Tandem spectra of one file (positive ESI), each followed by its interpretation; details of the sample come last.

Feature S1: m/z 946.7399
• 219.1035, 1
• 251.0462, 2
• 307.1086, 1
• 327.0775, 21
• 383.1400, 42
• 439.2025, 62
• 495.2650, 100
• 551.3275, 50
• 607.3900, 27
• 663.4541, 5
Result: Unknown. Observed at 6.1 min.

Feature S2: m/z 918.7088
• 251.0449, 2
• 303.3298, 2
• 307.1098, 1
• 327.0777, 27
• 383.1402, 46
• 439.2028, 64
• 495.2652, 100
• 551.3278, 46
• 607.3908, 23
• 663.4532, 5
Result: No confident match or formula. Observed at 6.2 min.

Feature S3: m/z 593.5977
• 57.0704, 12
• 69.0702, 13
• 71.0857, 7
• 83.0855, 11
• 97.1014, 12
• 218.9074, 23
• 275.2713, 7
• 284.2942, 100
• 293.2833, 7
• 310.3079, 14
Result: Composition C38H77N2O2+; not identified further. Observed at 6.2 min.
Fragment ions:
- 57.0704 = C4H9+
- 69.0702 = C5H9+
- 71.0857 = C5H11+
- 83.0855 = C6H11+
- 97.1014 = C7H13+
- 284.2942 = C18H38NO+
- 293.2833 = C20H37O+

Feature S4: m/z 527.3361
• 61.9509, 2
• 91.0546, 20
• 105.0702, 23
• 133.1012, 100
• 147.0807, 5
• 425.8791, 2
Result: Best ion formula, uncertain: C32H47O6+. Observed at 6.2 min.
Fragment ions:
- 91.0546 = C7H7+
- 105.0702 = C8H9+
- 133.1012 = C10H13+
- 147.0807 = C10H11O+

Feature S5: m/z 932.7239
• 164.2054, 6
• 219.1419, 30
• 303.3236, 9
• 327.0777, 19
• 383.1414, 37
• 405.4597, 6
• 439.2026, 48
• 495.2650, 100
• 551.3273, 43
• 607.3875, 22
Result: No confident match or formula. Observed at 6.3 min.

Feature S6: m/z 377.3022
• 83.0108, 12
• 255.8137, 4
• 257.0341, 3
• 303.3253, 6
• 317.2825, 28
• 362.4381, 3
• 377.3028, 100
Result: C22H42NaO3+; most likely C22H42O3 as [M+Na]+. No structure assigned. Observed at 6.3 min.
Fragment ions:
- 83.0108 = C2H4NaO2+
- 317.2825 = C20H38NaO+
- 377.3028 = precursor

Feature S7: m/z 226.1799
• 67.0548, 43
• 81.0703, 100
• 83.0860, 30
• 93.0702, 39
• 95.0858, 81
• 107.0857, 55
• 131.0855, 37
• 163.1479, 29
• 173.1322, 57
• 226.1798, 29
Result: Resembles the [M+H-H2O]+ spectrum of Brassylic acid (O=C(O)CCCCCCCCCCCC(=O)O, m/z 227.1642); the precursor differs by +HN -O. 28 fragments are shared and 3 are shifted. Ion formula C13H24NO2+. Most simply O replaced by NH (such as acid to amide), position undetermined. The scaffold is a hypothesis. Observed at 6.1 min.
Fragment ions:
- 81.0703 = C6H9+
- 83.0860 = C6H11+
- 93.0702 = C7H9+
- 95.0858 = C7H11+
- 107.0857 = C8H11+
- 131.0855 = C10H11+
- 163.1479 = C12H19+
- 173.1322 = C13H17+
- 226.1798 = precursor

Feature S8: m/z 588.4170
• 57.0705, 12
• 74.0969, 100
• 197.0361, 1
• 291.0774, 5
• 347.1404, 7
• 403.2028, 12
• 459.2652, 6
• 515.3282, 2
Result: Not annotated. Observed at 6.2 min.

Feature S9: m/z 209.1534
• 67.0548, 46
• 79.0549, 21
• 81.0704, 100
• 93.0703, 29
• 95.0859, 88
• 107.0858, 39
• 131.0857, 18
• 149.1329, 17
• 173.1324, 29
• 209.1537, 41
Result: Composition C13H21O2+; not identified further. Observed at 6.1 min.
Fragment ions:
- 67.0548 = C5H7+
- 79.0549 = C6H7+
- 81.0704 = C6H9+
- 93.0703 = C7H9+
- 95.0859 = C7H11+
- 107.0858 = C8H11+
- 131.0857 = C10H11+
- 149.1329 = C11H17+
- 173.1324 = C13H17+
- 209.1537 = precursor

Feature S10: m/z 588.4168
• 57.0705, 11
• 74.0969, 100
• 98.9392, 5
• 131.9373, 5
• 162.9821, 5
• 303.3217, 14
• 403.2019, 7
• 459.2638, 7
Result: Unknown. Observed at 6.1 min.

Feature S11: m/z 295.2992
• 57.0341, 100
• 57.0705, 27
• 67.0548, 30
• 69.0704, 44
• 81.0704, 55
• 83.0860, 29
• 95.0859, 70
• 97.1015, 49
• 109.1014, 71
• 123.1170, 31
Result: Composition C20H39O+; not identified further. Observed at 6.3 min.
Fragment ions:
- 57.0341 = C3H5O+
- 57.0705 = C4H9+
- 67.0548 = C5H7+
- 69.0704 = C5H9+
- 81.0704 = C6H9+
- 83.0860 = C6H11+
- 95.0859 = C7H11+
- 97.1015 = C7H13+
- 109.1014 = C8H13+
- 123.1170 = C9H15+

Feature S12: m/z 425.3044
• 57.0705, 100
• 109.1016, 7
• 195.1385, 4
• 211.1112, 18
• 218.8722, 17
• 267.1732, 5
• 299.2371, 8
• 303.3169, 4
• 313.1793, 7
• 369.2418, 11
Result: Composition C28H41O3+; not identified further. Observed at 6.2 min.
Fragment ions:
- 57.0705 = C4H9+
- 109.1016 = C8H13+
- 195.1385 = C12H19O2+
- 211.1112 = C15H15O+
- 299.2371 = C21H31O+
- 313.1793 = C20H25O3+
- 369.2418 = C24H33O3+

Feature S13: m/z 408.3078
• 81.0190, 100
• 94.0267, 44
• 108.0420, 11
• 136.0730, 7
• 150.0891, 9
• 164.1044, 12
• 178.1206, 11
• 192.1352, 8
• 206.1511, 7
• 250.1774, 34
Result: Unknown. Observed at 6.1 min.

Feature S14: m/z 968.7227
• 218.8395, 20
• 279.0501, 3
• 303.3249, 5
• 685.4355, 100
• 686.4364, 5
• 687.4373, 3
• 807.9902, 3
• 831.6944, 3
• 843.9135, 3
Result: Unassigned. Observed at 6.1 min.

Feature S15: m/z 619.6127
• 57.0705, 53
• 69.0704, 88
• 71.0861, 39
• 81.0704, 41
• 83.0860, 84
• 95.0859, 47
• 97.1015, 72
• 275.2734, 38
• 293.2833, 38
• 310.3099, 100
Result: Composition C40H79N2O2+; not identified further. Observed at 6.2 min.
Fragment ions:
- 57.0705 = C4H9+
- 69.0704 = C5H9+
- 71.0861 = C5H11+
- 81.0704 = C6H9+
- 83.0860 = C6H11+
- 95.0859 = C7H11+
- 97.1015 = C7H13+
- 275.2734 = C20H35+
- 293.2833 = C20H37O+
- 310.3099 = C20H40NO+

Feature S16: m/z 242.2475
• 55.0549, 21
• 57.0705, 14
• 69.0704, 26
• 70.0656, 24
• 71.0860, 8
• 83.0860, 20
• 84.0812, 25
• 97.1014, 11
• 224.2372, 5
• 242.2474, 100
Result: C15H32NO+; most likely C15H31NO as [M+H]+. No structure assigned. Observed at 6.1 min.
Fragment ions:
- 55.0549 = C4H7+
- 57.0705 = C4H9+
- 69.0704 = C5H9+
- 70.0656 = C4H8N+
- 71.0860 = C5H11+
- 83.0860 = C6H11+
- 84.0812 = C5H10N+
- 97.1014 = C7H13+
- 224.2372 = C15H30N+
- 242.2474 = precursor

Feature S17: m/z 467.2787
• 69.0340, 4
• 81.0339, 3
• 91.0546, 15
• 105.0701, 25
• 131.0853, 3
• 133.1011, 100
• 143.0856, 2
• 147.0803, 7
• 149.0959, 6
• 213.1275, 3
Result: Best ion formula, uncertain: C29H39O5+. Observed at 6.1 min.
Fragment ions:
- 69.0340 = C4H5O+
- 91.0546 = C7H7+
- 105.0701 = C8H9+
- 133.1011 = C10H13+
- 147.0803 = C10H11O+
- 149.0959 = C10H13O+

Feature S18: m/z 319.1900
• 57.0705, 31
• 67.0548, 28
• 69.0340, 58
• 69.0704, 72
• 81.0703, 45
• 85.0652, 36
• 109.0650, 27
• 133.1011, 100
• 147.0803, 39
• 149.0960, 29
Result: C19H27O4+; most likely C19H26O4 as [M+H]+. No structure assigned. Observed at 6.1 min.
Fragment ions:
- 57.0705 = C4H9+
- 67.0548 = C5H7+
- 69.0340 = C4H5O+
- 69.0704 = C5H9+
- 81.0703 = C6H9+
- 85.0652 = C5H9O+
- 109.0650 = C7H9O+
- 133.1011 = C10H13+
- 147.0803 = C10H11O+
- 149.0960 = C10H13O+

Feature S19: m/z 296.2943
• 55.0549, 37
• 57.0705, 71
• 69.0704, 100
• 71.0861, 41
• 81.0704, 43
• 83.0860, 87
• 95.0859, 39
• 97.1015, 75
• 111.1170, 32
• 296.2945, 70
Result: Composition C19H38NO+; not identified further. Observed at 6.1 min.
Fragment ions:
- 55.0549 = C4H7+
- 57.0705 = C4H9+
- 69.0704 = C5H9+
- 71.0861 = C5H11+
- 81.0704 = C6H9+
- 83.0860 = C6H11+
- 95.0859 = C7H11+
- 97.1015 = C7H13+
- 111.1170 = C8H15+
- 296.2945 = precursor

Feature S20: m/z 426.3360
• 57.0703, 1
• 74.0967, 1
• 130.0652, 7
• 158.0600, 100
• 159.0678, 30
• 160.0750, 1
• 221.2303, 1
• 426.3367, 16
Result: Composition C28H44NO2+; not identified further. Observed at 6.2 min.
Fragment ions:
- 130.0652 = C9H8N+
- 158.0600 = C10H8NO+
- 159.0678 = C10H9NO+•
- 426.3367 = precursor

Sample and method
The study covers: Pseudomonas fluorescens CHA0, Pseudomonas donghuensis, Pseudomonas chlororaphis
Instrument: Q Exactive HF
Preparation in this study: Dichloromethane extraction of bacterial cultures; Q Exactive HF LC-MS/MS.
Extract: dichloromethane
Dataset: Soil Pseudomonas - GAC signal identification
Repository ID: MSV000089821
